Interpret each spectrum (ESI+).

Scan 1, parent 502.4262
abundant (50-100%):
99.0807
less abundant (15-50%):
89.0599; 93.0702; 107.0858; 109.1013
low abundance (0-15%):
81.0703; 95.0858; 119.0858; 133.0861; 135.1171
Likely formula C32H52O3 ([M+NH4]+, ion C32H56NO3+). Eluted at 12.4 min.
Assigned peaks: m/z 81.0703 C6H9+ | m/z 93.0702 C7H9+ | m/z 95.0858 C7H11+ | m/z 99.0807 C6H11O+ | m/z 107.0858 C8H11+ | m/z 109.1013 C8H13+ | m/z 119.0858 C9H11+ | m/z 135.1171 C10H15+

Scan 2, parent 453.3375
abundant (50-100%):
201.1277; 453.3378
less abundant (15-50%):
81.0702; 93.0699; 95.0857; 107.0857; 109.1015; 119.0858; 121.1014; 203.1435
The ion is C30H45O3+. Eluted at 11.8 min.
Assigned peaks: m/z 81.0702 C6H9+ | m/z 93.0699 C7H9+ | m/z 95.0857 C7H11+ | m/z 107.0857 C8H11+ | m/z 109.1015 C8H13+ | m/z 119.0858 C9H11+ | m/z 121.1014 C9H13+ | m/z 201.1277 C14H17O+ | m/z 203.1435 C14H19O+ | m/z 453.3378 C30H45O3+ (precursor)

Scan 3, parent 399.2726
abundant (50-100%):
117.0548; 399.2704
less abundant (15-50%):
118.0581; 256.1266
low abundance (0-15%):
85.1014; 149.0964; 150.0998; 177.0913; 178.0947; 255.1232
Likely formula C20H40O6 ([M+Na]+, ion C20H40NaO6+). Class: Carboxylic acids and derivatives. Another ion of the same compound would help confirm this. Eluted at 11.0 min.
Assigned peaks: m/z 85.1014 C6H13+ | m/z 117.0548 C5H9O3+ | m/z 149.0964 C10H13O+ | m/z 177.0913 C11H13O2+ | m/z 399.2704 C20H40NaO6+ (precursor)

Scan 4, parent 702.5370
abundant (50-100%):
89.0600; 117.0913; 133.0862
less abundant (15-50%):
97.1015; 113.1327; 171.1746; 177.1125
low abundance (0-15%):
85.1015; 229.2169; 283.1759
Likely formula C35H72O12 ([M+NH4]+, ion C35H76NO12+). Eluted at 10.9 min.
Possible structures for C35H72O12 [M+NH4]+ (probability): 0.14 CCCCCCCCOCC(C)OCC(C)OCC(C)OCC(C)OCC(C)OCCOCCOCCOCCOCCOCCO (in silico) | 0.86 not listed
Assigned peaks: m/z 85.1015 C6H13+ | m/z 89.0600 C4H9O2+ | m/z 97.1015 C7H13+ | m/z 113.1327 C8H17+ | m/z 117.0913 C6H13O2+ | m/z 171.1746 C11H23O+ | m/z 177.1125 C8H17O4+ | m/z 229.2169 C14H29O2+ | m/z 283.1759 C12H27O7+

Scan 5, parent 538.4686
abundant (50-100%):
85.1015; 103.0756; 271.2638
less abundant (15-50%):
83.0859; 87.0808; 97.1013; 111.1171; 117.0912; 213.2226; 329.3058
Likely formula C29H60O7 ([M+NH4]+, ion C29H64NO7+). Class: Organooxygen compounds. Eluted at 11.9 min.
Assigned peaks: m/z 83.0859 C6H11+ | m/z 85.1015 C6H13+ | m/z 87.0808 C5H11O+ | m/z 97.1013 C7H13+ | m/z 103.0756 C5H11O2+ | m/z 111.1171 C8H15+ | m/z 117.0912 C6H13O2+ | m/z 213.2226 C14H29O+ | m/z 271.2638 C17H35O2+

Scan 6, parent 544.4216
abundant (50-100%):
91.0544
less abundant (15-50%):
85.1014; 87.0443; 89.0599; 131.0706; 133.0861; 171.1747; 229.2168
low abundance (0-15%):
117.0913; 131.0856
Best ion formula, uncertain: C30H58NO7+. Eluted at 11.4 min.
Assigned peaks: m/z 85.1014 C6H13+ | m/z 87.0443 C4H7O2+ | m/z 91.0544 C7H7+ | m/z 117.0913 C6H13O2+ | m/z 131.0706 C6H11O3+ | m/z 131.0856 C10H11+ | m/z 171.1747 C11H23O+ | m/z 229.2168 C14H29O2+

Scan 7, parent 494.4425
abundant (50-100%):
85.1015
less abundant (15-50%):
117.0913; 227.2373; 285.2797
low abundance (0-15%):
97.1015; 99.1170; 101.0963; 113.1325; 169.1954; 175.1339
Likely formula C27H56O6 ([M+NH4]+, ion C27H60NO6+). Eluted at 12.1 min.
Possible structures for C27H56O6 [M+NH4]+ (probability): 0.20 CCCCCCCCCCCCOCC(C)OCC(C)OCC(C)OCC(C)OCC(C)O (in silico) | 0.07 CCCCCCCCCCCCOC(C)COC(C)COC(C)COC(C)COC(C)CO | 0.73 not listed
Assigned peaks: m/z 85.1015 C6H13+ | m/z 97.1015 C7H13+ | m/z 99.1170 C7H15+ | m/z 101.0963 C6H13O+ | m/z 113.1325 C8H17+ | m/z 117.0913 C6H13O2+ | m/z 169.1954 C12H25+ | m/z 175.1339 C9H19O3+ | m/z 227.2373 C15H31O+

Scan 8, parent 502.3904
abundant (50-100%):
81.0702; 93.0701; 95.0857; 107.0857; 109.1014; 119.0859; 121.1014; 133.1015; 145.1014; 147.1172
Likely formula C31H48O4 ([M+NH4]+, ion C31H52NO4+). Eluted at 11.5 min.
Assigned peaks: m/z 81.0702 C6H9+ | m/z 93.0701 C7H9+ | m/z 95.0857 C7H11+ | m/z 107.0857 C8H11+ | m/z 109.1014 C8H13+ | m/z 119.0859 C9H11+ | m/z 121.1014 C9H13+ | m/z 145.1014 C11H13+ | m/z 147.1172 C11H15+

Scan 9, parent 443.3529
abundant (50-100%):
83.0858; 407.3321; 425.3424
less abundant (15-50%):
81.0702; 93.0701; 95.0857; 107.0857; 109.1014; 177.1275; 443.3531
The ion is C29H47O3+. Eluted at 11.7 min.
Possible structures for C29H46O3 [M+H]+ (probability): 0.10 7-dehydroporiferasterol peroxide, CCC(C=CC(C)C1CCC2C1(C)CCC1C23C=CC2(CC(O)CCC12C)OO3)C(C)C | 0.90 not listed
Assigned peaks: m/z 81.0702 C6H9+ | m/z 83.0858 C6H11+ | m/z 93.0701 C7H9+ | m/z 95.0857 C7H11+ | m/z 107.0857 C8H11+ | m/z 109.1014 C8H13+ | m/z 177.1275 C12H17O+ | m/z 407.3321 C29H43O+ (loss of 2 H2O) | m/z 425.3424 C29H45O2+ (loss of H2O) | m/z 443.3531 C29H47O3+ (precursor)

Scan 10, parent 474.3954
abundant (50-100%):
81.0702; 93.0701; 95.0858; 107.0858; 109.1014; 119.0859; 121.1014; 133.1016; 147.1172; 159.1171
The ion is C30H52NO3+. Eluted at 11.9 min.
Assigned peaks: m/z 81.0702 C6H9+ | m/z 93.0701 C7H9+ | m/z 95.0858 C7H11+ | m/z 107.0858 C8H11+ | m/z 109.1014 C8H13+ | m/z 119.0859 C9H11+ | m/z 121.1014 C9H13+ | m/z 147.1172 C11H15+ | m/z 159.1171 C12H15+

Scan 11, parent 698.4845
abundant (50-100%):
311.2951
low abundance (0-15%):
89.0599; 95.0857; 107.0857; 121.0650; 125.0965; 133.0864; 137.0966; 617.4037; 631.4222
Likely formula C38H64O10 ([M+NH4]+, ion C38H68NO10+). Eluted at 11.9 min.
Assigned peaks: m/z 95.0857 C7H11+ | m/z 107.0857 C8H11+ | m/z 121.0650 C8H9O+ | m/z 125.0965 C8H13O+ | m/z 137.0966 C9H13O+ | m/z 311.2951 C20H39O2+ | m/z 631.4222 C37H59O8+ (loss of CH9NO2)

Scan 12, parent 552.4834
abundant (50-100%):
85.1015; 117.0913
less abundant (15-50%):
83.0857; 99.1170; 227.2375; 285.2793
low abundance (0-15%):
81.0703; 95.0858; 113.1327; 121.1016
Likely formula C30H62O7 ([M+NH4]+, ion C30H66NO7+). Class: Organooxygen compounds. Eluted at 12.4 min.
Possible structures for C30H62O7 [M+NH4]+ (probability): 0.53 CCCCCCCCCCCCOCC(C)OCC(C)OCC(C)OCC(C)OCC(C)OCC(C)O | 0.47 not listed
Assigned peaks: m/z 81.0703 C6H9+ | m/z 83.0857 C6H11+ | m/z 85.1015 C6H13+ | m/z 95.0858 C7H11+ | m/z 99.1170 C7H15+ | m/z 113.1327 C8H17+ | m/z 117.0913 C6H13O2+ | m/z 121.1016 C9H13+ | m/z 227.2375 C15H31O+ | m/z 285.2793 C18H37O2+

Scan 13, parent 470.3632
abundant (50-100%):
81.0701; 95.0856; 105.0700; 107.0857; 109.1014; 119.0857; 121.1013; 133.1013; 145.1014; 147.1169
The ion is C30H48NO3+. Eluted at 11.6 min.
Assigned peaks: m/z 81.0701 C6H9+ | m/z 95.0856 C7H11+ | m/z 105.0700 C8H9+ | m/z 107.0857 C8H11+ | m/z 109.1014 C8H13+ | m/z 119.0857 C9H11+ | m/z 121.1013 C9H13+ | m/z 145.1014 C11H13+ | m/z 147.1169 C11H15+

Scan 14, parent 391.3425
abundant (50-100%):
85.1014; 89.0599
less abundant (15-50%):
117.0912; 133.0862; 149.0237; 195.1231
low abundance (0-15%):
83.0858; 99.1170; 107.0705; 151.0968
Level 3: related to the [M+H]+ ion of 3,6,9,12-Tetraoxatetracosan-1-ol, CCCCCCCCCCCCOCCOCCOCCOCCO, with +C2H4 (+28.0313 Da). (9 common, 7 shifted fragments) So [M+H]+ of C22H46O5. Suggests C2H4 more (chain two carbons longer, or two methyls). The scaffold is a hypothesis. Eluted at 11.3 min.
Assigned peaks: m/z 83.0858 C6H11+ | m/z 85.1014 C6H13+ | m/z 99.1170 C7H15+ | m/z 107.0705 C4H11O3+ | m/z 117.0912 C6H13O2+ | m/z 151.0968 C6H15O4+ | m/z 195.1231 C8H19O5+ (loss of C14H28)

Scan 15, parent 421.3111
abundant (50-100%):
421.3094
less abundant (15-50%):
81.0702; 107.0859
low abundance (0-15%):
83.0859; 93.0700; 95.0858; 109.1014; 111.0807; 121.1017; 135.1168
Precursor ion composition C29H41O2+; no structure assigned. Eluted at 12.2 min.
Assigned peaks: m/z 81.0702 C6H9+ | m/z 83.0859 C6H11+ | m/z 93.0700 C7H9+ | m/z 95.0858 C7H11+ | m/z 107.0859 C8H11+ | m/z 109.1014 C8H13+ | m/z 111.0807 C7H11O+ | m/z 121.1017 C9H13+ | m/z 135.1168 C10H15+ | m/z 421.3094 C29H41O2+ (precursor)

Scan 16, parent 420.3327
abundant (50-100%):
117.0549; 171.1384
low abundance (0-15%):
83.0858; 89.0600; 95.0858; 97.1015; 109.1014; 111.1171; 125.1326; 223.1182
Best ion formula, uncertain: C22H46NO6+. Another ion of the same compound would help confirm this. Eluted at 11.2 min.
Assigned peaks: m/z 83.0858 C6H11+ | m/z 95.0858 C7H11+ | m/z 97.1015 C7H13+ | m/z 109.1014 C8H13+ | m/z 111.1171 C8H15+ | m/z 117.0549 C5H9O3+ | m/z 125.1326 C9H17+ | m/z 171.1384 C10H19O2+ | m/z 223.1182 C9H19O6+ (loss of C13H27N)

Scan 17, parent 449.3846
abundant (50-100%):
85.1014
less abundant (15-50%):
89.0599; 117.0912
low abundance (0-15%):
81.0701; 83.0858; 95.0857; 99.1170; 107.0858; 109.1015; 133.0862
Likely formula C25H52O6 ([M+H]+, ion C25H53O6+). Eluted at 11.5 min.
Possible structures for C25H52O6 [M+H]+ (probability): 0.10 CCCCCCCCCCOCC(C)OCC(C)OCC(C)OCC(C)OCC(C)O (in silico) | 0.09 CCCCCCCCCCOC(C)COC(C)COC(C)COC(C)COC(C)CO | 0.03 CC(C)CCCC(C)CCCC(C)CCOCCOCCOCCOCCOCCO | 0.78 not listed
Assigned peaks: m/z 81.0701 C6H9+ | m/z 83.0858 C6H11+ | m/z 85.1014 C6H13+ | m/z 95.0857 C7H11+ | m/z 99.1170 C7H15+ | m/z 107.0858 C8H11+ | m/z 109.1015 C8H13+ | m/z 117.0912 C6H13O2+

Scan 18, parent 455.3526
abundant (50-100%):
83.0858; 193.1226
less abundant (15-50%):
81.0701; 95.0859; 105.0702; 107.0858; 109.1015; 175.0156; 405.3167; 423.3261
The ion is C30H47O3+. Eluted at 12.4 min.
Assigned peaks: m/z 81.0701 C6H9+ | m/z 83.0858 C6H11+ | m/z 95.0859 C7H11+ | m/z 105.0702 C8H9+ | m/z 107.0858 C8H11+ | m/z 109.1015 C8H13+ | m/z 193.1226 C12H17O2+ | m/z 405.3167 C29H41O+ (loss of CH6O2) | m/z 423.3261 C29H43O2+ (loss of CH4O)

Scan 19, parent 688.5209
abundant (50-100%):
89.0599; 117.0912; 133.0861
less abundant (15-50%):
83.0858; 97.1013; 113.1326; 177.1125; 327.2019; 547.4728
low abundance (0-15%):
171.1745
Likely formula C34H70O12 ([M+NH4]+, ion C34H74NO12+). Eluted at 10.7 min.
Possible structures for C34H70O12 [M+NH4]+ (probability): 0.17 CCCCCCCCOCC(C)OCC(C)OCC(C)OCC(C)OCCOCCOCCOCCOCCOCCOCCO (in silico) | 0.83 not listed
Assigned peaks: m/z 83.0858 C6H11+ | m/z 89.0599 C4H9O2+ | m/z 97.1013 C7H13+ | m/z 113.1326 C8H17+ | m/z 117.0912 C6H13O2+ | m/z 171.1745 C11H23O+ | m/z 177.1125 C8H17O4+ | m/z 327.2019 C14H31O8+

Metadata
Source given for the study: environmental samples
Acquired on: Q Exactive
Preparation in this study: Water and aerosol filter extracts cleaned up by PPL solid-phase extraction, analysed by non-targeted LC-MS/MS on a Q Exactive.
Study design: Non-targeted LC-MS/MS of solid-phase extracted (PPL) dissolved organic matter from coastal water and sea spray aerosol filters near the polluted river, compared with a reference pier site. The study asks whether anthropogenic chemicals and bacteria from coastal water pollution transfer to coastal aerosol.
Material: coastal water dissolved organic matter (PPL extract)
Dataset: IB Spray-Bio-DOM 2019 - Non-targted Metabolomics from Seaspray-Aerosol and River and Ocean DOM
